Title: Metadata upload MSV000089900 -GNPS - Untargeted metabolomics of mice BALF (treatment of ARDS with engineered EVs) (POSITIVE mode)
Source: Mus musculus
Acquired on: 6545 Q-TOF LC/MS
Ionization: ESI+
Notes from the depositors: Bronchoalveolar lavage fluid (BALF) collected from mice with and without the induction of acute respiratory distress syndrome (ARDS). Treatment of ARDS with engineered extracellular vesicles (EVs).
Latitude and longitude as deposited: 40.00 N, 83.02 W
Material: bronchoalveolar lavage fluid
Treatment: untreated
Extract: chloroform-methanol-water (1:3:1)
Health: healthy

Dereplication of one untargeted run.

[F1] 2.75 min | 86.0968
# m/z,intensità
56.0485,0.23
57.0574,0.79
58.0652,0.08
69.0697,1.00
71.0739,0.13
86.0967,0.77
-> Likely formula C5H11N ([M+H]+, ion C5H12N+). Estimated probability 0.92.
Peak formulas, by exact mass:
  58.0652 C3H8N+ (loss of C2H4)
  69.0697 C5H9+ (loss of NH3)
  86.0967 C5H12N+ precursor
Ranked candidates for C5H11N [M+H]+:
  pentan-2-imine, CCCC(C)=N 0.12
  2-methylbutan-1-imine, CCC(C)C=N 0.07
  none of these 0.81

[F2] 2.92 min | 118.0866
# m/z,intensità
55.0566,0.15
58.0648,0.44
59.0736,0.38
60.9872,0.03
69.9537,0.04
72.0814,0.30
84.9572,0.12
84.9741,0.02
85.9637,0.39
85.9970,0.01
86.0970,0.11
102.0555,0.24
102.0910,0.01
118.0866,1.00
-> Composition C5H12NO2+; not identified further. Estimated probability 1.00.
Peak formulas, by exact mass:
  58.0648 C3H8N+ (loss of C2H4O2)
  72.0814 C4H10N+ (loss of CH2O2)
  102.0555 C4H8NO2+ (loss of CH4)
  118.0866 C5H12NO2+ precursor

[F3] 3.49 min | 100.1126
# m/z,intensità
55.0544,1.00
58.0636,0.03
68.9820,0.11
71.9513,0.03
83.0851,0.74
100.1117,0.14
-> Composition C6H14N+; not identified further. Estimated probability 0.92.
Peak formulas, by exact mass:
  55.0544 C4H7+ (loss of C2H7N)
  83.0851 C6H11+ (loss of NH3)
  100.1117 C6H14N+ precursor

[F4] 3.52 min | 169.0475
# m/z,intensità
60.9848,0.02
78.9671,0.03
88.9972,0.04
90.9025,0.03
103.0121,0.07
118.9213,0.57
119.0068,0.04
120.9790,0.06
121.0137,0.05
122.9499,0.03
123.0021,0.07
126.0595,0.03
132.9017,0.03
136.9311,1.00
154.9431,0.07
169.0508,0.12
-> Unknown.

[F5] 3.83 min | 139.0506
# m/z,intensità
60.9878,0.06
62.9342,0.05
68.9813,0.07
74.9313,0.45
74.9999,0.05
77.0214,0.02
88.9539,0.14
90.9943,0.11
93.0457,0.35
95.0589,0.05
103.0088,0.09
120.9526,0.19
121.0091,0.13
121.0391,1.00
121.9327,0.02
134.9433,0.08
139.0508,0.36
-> Likely formula C6H6N2O2 ([M+H]+, ion C6H7N2O2+). Estimated probability 0.94.
Peak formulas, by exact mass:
  93.0457 C5H5N2+ (loss of CH2O2)
  121.0391 C6H5N2O+ (loss of H2O)
  139.0508 C6H7N2O2+ precursor
Ranked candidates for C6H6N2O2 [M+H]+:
  Urocanic acid, O=C(O)C=Cc1cnc[nH]1 0.39
  2-aminonicotinic acid, Nc1ncccc1C(=O)O 0.06
  4-aminonicotinic acid, Nc1ccncc1C(=O)O 0.05
  none of these 0.50

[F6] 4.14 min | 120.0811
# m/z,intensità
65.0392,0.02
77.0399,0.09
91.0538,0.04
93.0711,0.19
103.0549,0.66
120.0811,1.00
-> Composition C8H10N+; not identified further. Estimated probability 1.00.
Peak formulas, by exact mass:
  91.0538 C7H7+ (loss of CH3N)
  103.0549 C8H7+ (loss of NH3)
  120.0811 C8H10N+ precursor

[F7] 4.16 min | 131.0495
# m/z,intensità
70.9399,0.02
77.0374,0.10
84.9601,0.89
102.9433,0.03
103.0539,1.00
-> Composition C9H7O+; not identified further. Estimated probability 1.00.
Peak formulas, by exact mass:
  103.0539 C8H7+ (loss of CO)
Ranked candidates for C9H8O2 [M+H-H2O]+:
  Cinnamic acid, O=C(O)C=Cc1ccccc1 0.30
  none of these 0.70

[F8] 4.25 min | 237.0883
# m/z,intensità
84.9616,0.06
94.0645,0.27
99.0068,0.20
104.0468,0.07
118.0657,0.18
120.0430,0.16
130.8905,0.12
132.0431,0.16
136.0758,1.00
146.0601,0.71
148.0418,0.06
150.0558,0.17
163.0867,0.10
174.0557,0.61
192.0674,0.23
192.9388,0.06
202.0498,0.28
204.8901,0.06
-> [M+H]+, C11H12N2O4, NC(CC(=O)c1ccccc1NC=O)C(=O)O, Formylkynurenine [level 2].
Peak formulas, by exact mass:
  94.0645 C6H8N+
  118.0657 C8H8N+
  136.0758 C8H10NO+
  146.0601 C9H8NO+ (loss of C2H5NO3)
  150.0558 C8H8NO2+ from *C(=O)c1ccccc1NC=O
  163.0867 C9H11N2O+ (loss of C2H2O3)
  174.0557 C10H8NO2+ (loss of CH5NO2)
  202.0498 C11H8NO3+ (loss of H2O + NH3)

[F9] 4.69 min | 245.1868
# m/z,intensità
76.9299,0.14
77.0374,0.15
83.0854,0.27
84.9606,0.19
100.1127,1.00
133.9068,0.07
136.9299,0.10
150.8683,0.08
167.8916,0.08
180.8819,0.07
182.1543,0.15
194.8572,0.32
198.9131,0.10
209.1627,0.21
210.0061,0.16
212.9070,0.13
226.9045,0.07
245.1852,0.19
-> Composition C12H25N2O3+; not identified further. Estimated probability 0.90.
Peak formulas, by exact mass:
  83.0854 C6H11+
  100.1127 C6H14N+
  182.1543 C11H20NO+ (loss of CH5NO2)
  245.1852 C12H25N2O3+ precursor

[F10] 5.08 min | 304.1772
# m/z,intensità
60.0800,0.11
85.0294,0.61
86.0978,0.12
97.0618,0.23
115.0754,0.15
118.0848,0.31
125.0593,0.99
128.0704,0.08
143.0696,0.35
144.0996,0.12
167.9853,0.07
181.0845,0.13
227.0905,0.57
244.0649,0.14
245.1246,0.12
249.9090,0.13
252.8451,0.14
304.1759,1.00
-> acylcarnitine; CAR 7:1;O2; C14H25NO6; [M+H]+. The places of the oxygens and of any double bond are not determined.
Peak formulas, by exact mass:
  60.0800 C3H10N+
  85.0294 C4H5O2+
  115.0754 C6H11O2+
  125.0593 C7H9O2+
  128.0704 C6H10NO2+
  143.0696 C7H11O3+
  304.1759 C14H26NO6+ precursor

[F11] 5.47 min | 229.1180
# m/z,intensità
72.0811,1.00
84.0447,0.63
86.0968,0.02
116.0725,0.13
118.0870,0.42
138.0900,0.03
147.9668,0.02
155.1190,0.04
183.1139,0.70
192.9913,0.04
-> Composition C10H17N2O4+; not identified further. Class: Carboxylic acids and derivatives. Estimated probability 1.00.
Peak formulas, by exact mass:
  72.0811 C4H10N+
  84.0447 C4H6NO+
  118.0870 C5H12NO2+
  155.1190 C8H15N2O+ (loss of C2H2O3)
  183.1139 C9H15N2O2+ (loss of CH2O2)
Ranked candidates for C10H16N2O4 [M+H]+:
  Pyroglutamylvaline, CC(C)C(NC(=O)C1CCC(=O)N1)C(=O)O 0.29
  3-(3,6-dioxo-5-propan-2-ylpiperazin-2-yl)propanoic acid, CC(C)C1NC(=O)C(CCC(=O)O)NC1=O 0.07
  none of these 0.64

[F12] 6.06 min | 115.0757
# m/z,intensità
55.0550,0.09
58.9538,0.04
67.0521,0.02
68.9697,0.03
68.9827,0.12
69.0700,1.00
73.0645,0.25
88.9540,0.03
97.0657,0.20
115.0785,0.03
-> Likely formula C6H10O2 ([M+H]+, ion C6H11O2+). Class: Lactones. Estimated probability 0.94.
Peak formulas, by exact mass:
  55.0550 C4H7+ (loss of C2H4O2)
  69.0700 C5H9+ (loss of CH2O2)
  73.0645 C4H9O+ (loss of C2H2O)
  97.0657 C6H9O+ (loss of H2O)
Ranked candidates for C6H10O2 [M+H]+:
  Caprolactone, O=C1CCCCCO1 0.38
  5-Hexanolide, CC1CCCC(=O)O1 0.07
  Gamma-Caprolactone, CCC1CCC(=O)O1 0.05
  none of these 0.50
